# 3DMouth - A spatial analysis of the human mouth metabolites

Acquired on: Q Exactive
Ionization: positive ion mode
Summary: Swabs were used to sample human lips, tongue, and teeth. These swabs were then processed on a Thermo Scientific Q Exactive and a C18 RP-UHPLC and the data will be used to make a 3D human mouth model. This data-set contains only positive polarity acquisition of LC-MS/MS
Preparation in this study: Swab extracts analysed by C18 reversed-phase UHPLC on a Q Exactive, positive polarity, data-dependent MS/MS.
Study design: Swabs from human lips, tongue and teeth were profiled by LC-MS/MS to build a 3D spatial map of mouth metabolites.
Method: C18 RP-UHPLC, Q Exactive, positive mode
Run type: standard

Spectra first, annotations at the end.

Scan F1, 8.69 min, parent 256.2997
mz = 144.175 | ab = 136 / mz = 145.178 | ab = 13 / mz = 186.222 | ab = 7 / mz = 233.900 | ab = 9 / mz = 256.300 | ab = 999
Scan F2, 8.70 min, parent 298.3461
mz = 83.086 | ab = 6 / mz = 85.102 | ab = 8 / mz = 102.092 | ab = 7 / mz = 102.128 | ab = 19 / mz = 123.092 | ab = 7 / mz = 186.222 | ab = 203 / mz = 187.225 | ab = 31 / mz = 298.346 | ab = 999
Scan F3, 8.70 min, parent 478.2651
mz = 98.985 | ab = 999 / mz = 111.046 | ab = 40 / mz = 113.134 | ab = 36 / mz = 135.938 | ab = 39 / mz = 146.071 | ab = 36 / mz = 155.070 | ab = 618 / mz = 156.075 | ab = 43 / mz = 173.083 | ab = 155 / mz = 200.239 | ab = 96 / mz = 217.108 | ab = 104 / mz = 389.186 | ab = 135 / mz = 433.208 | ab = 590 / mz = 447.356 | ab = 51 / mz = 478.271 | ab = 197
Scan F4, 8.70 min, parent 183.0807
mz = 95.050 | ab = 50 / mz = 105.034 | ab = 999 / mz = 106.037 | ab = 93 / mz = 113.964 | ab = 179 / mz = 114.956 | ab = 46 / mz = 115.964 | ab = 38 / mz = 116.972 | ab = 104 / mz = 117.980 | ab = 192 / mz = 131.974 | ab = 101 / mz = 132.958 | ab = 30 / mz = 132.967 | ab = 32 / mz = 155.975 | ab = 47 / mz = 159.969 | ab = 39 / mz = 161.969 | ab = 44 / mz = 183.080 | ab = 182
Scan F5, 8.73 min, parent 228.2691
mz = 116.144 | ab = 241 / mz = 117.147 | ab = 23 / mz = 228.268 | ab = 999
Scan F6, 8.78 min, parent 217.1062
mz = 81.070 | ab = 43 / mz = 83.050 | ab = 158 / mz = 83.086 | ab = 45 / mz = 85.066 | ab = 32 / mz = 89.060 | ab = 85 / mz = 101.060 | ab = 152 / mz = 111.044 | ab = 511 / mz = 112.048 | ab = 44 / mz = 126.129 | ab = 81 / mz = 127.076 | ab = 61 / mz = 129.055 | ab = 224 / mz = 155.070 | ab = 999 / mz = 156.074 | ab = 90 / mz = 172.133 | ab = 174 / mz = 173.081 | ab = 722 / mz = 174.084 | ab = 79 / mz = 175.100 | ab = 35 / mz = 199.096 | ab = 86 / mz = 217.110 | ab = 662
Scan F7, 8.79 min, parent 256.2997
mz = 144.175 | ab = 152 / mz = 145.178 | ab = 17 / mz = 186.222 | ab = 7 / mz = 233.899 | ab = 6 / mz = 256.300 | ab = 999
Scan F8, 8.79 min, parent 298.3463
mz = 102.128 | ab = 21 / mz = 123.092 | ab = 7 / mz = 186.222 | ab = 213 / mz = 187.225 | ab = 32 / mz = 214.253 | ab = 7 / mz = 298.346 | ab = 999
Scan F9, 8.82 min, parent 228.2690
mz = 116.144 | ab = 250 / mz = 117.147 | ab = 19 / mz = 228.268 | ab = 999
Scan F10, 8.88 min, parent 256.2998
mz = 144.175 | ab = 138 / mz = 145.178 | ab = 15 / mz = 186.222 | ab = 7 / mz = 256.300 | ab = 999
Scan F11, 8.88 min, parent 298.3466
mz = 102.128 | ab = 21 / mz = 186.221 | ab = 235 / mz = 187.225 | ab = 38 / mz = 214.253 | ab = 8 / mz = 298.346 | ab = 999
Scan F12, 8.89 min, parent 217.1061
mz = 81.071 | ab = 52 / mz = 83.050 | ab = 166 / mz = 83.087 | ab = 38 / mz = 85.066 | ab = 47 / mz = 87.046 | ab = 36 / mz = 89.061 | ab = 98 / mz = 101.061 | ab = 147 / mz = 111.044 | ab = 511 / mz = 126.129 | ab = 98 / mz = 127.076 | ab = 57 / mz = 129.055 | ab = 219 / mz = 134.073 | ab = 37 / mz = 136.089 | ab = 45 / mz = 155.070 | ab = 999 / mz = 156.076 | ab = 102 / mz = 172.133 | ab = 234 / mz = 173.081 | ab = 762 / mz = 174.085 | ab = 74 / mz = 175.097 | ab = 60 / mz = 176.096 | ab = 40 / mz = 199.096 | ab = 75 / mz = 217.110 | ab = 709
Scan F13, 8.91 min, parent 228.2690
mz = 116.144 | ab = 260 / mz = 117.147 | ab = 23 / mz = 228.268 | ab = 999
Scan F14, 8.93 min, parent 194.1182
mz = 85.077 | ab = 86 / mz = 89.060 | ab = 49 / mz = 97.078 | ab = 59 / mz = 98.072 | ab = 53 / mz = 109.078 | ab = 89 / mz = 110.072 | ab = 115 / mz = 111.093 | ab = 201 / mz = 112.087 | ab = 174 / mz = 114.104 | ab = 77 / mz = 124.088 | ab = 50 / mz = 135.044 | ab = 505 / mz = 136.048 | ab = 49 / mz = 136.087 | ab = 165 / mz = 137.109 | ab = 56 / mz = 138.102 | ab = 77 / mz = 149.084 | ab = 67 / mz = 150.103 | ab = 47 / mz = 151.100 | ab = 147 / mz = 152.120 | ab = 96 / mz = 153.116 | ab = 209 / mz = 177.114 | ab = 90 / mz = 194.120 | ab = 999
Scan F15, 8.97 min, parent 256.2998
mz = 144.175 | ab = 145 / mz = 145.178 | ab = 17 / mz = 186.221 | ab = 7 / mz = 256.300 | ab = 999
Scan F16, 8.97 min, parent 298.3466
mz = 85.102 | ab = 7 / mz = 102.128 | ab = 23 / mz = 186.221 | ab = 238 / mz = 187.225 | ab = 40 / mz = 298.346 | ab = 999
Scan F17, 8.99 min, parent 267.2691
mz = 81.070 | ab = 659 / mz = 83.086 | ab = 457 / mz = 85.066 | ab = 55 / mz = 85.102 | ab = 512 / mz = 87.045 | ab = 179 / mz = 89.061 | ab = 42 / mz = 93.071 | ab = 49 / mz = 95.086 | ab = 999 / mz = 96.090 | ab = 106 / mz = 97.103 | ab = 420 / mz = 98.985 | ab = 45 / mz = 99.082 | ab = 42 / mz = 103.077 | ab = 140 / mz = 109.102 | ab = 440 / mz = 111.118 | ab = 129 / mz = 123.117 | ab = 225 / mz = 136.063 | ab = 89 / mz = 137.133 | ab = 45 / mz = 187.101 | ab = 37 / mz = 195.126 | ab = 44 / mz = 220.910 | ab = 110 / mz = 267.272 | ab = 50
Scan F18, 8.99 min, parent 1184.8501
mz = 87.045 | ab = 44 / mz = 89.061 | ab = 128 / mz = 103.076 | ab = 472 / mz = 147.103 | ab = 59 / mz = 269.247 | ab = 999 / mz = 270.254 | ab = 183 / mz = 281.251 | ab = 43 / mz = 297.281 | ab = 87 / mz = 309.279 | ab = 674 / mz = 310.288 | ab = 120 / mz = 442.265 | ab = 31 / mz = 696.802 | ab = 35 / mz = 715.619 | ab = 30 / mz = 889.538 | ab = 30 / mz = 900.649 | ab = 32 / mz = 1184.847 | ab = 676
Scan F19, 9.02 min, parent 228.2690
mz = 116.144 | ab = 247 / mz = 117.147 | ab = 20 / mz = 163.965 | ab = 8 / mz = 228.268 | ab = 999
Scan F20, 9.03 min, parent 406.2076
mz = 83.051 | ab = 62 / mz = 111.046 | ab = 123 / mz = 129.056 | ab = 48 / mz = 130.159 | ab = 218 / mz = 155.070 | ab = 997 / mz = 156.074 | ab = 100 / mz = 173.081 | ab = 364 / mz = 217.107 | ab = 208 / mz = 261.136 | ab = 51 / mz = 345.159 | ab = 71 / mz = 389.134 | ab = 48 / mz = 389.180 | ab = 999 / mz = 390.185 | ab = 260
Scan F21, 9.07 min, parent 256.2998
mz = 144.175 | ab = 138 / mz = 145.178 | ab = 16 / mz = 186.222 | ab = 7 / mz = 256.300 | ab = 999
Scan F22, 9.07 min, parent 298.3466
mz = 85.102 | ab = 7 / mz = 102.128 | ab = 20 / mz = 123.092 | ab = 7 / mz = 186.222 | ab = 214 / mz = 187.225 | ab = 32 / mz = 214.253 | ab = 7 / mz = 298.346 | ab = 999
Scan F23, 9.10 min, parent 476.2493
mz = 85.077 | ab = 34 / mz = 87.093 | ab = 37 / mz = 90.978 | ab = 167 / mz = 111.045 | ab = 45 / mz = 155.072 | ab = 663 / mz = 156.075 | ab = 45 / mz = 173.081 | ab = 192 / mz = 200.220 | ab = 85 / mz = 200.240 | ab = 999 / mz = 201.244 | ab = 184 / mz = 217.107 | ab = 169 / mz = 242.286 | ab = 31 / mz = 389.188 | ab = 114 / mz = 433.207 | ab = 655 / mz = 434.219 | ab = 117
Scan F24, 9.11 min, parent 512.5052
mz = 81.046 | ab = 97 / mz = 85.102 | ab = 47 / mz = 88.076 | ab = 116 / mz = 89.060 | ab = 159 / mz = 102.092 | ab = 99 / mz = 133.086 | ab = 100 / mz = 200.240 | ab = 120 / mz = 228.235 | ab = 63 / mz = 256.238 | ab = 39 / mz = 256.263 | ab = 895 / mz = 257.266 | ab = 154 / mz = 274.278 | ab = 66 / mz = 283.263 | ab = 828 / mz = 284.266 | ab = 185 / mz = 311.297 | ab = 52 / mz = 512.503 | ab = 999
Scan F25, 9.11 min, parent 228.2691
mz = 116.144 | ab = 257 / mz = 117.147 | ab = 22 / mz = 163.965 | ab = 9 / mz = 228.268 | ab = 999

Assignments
F1 (256.2997): Composition C17H38N+; not identified further. Likely class: Organonitrogen compounds.
Peaks: 144.175 C9H22N+ (C8H16 lost); 186.222 C12H28N+ (C5H10 lost); 256.300 C17H38N+ (precursor)
F2 (298.3461): Composition C20H44N+; not identified further. Likely class: Organonitrogen compounds.
Peaks: 102.128 C6H16N+ (C14H28 lost); 186.222 C12H28N+ (C8H16 lost); 298.346 C20H44N+ (precursor)
F3 (478.2651): Unknown.
F4 (183.0807): Composition C11H12NaO+; not identified further. This ion alone may not settle the call.
Peaks: 95.050 C6H7O+ (C5H5Na lost); 105.034 C7H5O+ (C4H7Na lost); 183.080 C11H12NaO+ (precursor)
F5 (228.2691): Composition C15H34N+; not identified further.
Peaks: 116.144 C7H18N+ (C8H16 lost); 228.268 C15H34N+ (precursor)
F6 (217.1062): Composition C10H17O5+; not identified further.
Peaks: 81.070 C6H9+ (C4H8O5 lost); 83.050 C5H7O+ (C5H10O4 lost); 83.086 C6H11+ (C4H6O5 lost); 89.060 C4H9O2+ (C6H8O3 lost); 101.060 C5H9O2+ (C5H8O3 lost); 111.044 C6H7O2+ (C4H10O3 lost); 127.076 C7H11O2+ (C3H6O3 lost); 129.055 C6H9O3+ (C4H8O2 lost); 155.070 C8H11O3+ (C2H6O2 lost); 173.081 C8H13O4+ (C2H4O lost); 199.096 C10H15O4+ (H2O lost); 217.110 C10H17O5+ (precursor)
F7 (256.2997): Composition C17H38N+; not identified further. Likely class: Organonitrogen compounds. Estimated probability 1.00.
Peaks: 144.175 C9H22N+ (C8H16 lost); 186.222 C12H28N+ (C5H10 lost); 256.300 C17H38N+ (precursor)
F8 (298.3463): Composition C20H44N+; not identified further. Likely class: Organonitrogen compounds.
Peaks: 102.128 C6H16N+ (C14H28 lost); 186.222 C12H28N+ (C8H16 lost); 298.346 C20H44N+ (precursor)
F9 (228.2690): Composition C15H34N+; not identified further. Likely class: Organonitrogen compounds. Estimated probability 1.00.
Peaks: 116.144 C7H18N+ (C8H16 lost); 228.268 C15H34N+ (precursor)
F10 (256.2998): Composition C17H38N+; not identified further.
Peaks: 144.175 C9H22N+ (C8H16 lost); 186.222 C12H28N+ (C5H10 lost); 256.300 C17H38N+ (precursor)
F11 (298.3466): Composition C20H44N+; not identified further. Likely class: Organonitrogen compounds.
Peaks: 102.128 C6H16N+ (C14H28 lost); 186.221 C12H28N+ (C8H16 lost); 298.346 C20H44N+ (precursor)
F12 (217.1061): Composition C10H17O5+; not identified further.
Peaks: 81.071 C6H9+ (C4H8O5 lost); 83.050 C5H7O+ (C5H10O4 lost); 85.066 C5H9O+ (C5H8O4 lost); 89.061 C4H9O2+ (C6H8O3 lost); 101.061 C5H9O2+ (C5H8O3 lost); 111.044 C6H7O2+ (C4H10O3 lost); 127.076 C7H11O2+ (C3H6O3 lost); 129.055 C6H9O3+ (C4H8O2 lost); 155.070 C8H11O3+ (C2H6O2 lost); 173.081 C8H13O4+ (C2H4O lost); 175.097 C8H15O4+ (C2H2O lost); 199.096 C10H15O4+ (H2O lost); 217.110 C10H17O5+ (precursor)
F13 (228.2690): Composition C15H34N+; not identified further. Likely class: Organonitrogen compounds. Estimated probability 1.00.
Peaks: 116.144 C7H18N+ (C8H16 lost); 228.268 C15H34N+ (precursor)
F14 (194.1182): Composition C11H16NO2+; not identified further.
Peaks: 135.044 C8H7O2+ (C3H9N lost); 194.120 C11H16NO2+ (precursor)
Ranked candidates for C11H16NO2 [M]+: 0.19 (4-carboxyphenyl)methyl-trimethylazanium, C[N+](C)(C)Cc1ccc(C(=O)O)cc1; 0.81 not listed
F15 (256.2998): Composition C17H38N+; not identified further. Estimated probability 1.00.
Peaks: 144.175 C9H22N+ (C8H16 lost); 186.221 C12H28N+ (C5H10 lost); 256.300 C17H38N+ (precursor)
F16 (298.3466): Composition C20H44N+; not identified further. Estimated probability 0.97.
Peaks: 102.128 C6H16N+ (C14H28 lost); 186.221 C12H28N+ (C8H16 lost); 298.346 C20H44N+ (precursor)
F17 (267.2691): Composition C18H35O+; not identified further. Estimated probability 1.00.
Peaks: 81.070 C6H9+ (C12H26O lost); 83.086 C6H11+ (C12H24O lost); 85.066 C5H9O+ (C13H26 lost); 85.102 C6H13+ (C12H22O lost); 93.071 C7H9+ (C11H26O lost); 95.086 C7H11+ (C11H24O lost); 97.103 C7H13+ (C11H22O lost); 99.082 C6H11O+ (C12H24 lost); 109.102 C8H13+ (C10H22O lost); 111.118 C8H15+ (C10H20O lost); 123.117 C9H15+ (C9H20O lost); 137.133 C10H17+ (C8H18O lost); 267.272 C18H35O+ (precursor)
Ranked candidates for C18H36O2 [M+H-H2O]+: 0.10 stearic acid, CCCCCCCCCCCCCCCCCC(=O)O; 0.90 not listed
F18 (1184.8501): No confident match or formula.
F19 (228.2690): Composition C15H34N+; not identified further. Estimated probability 1.00.
Peaks: 116.144 C7H18N+ (C8H16 lost); 228.268 C15H34N+ (precursor)
F20 (406.2076): Composition C18H32NO9+; not identified further. Likely class: Carboxylic acids and derivatives. Estimated probability 0.99.
Peaks: 83.051 C5H7O+; 111.046 C6H7O2+; 129.056 C6H9O3+; 155.070 C8H11O3+; 173.081 C8H13O4+; 217.107 C10H17O5+ (C8H15NO4 lost); 261.136 C12H21O6+ (C6H11NO3 lost); 345.159 C16H25O8+ (C2H7NO lost); 389.180 C18H29O9+ (NH3 lost)
F21 (256.2998): Composition C17H38N+; not identified further. Estimated probability 1.00.
Peaks: 144.175 C9H22N+ (C8H16 lost); 186.222 C12H28N+ (C5H10 lost); 256.300 C17H38N+ (precursor)
F22 (298.3466): Composition C20H44N+; not identified further. Likely class: Organonitrogen compounds.
Peaks: 102.128 C6H16N+ (C14H28 lost); 186.222 C12H28N+ (C8H16 lost); 298.346 C20H44N+ (precursor)
F23 (476.2493): Not annotated.
F24 (512.5052): Composition C32H66NO3+; not identified further.
Peaks: 85.102 C6H13+; 88.076 C4H10NO+; 102.092 C5H12NO+; 200.240 C13H30N+; 228.235 C14H30NO+; 256.263 C16H34NO+; 274.278 C16H36NO2+; 283.263 C18H35O2+; 311.297 C20H39O2+; 512.503 C32H66NO3+ (precursor)
F25 (228.2691): Composition C15H34N+; not identified further.
Peaks: 116.144 C7H18N+ (C8H16 lost); 228.268 C15H34N+ (precursor)
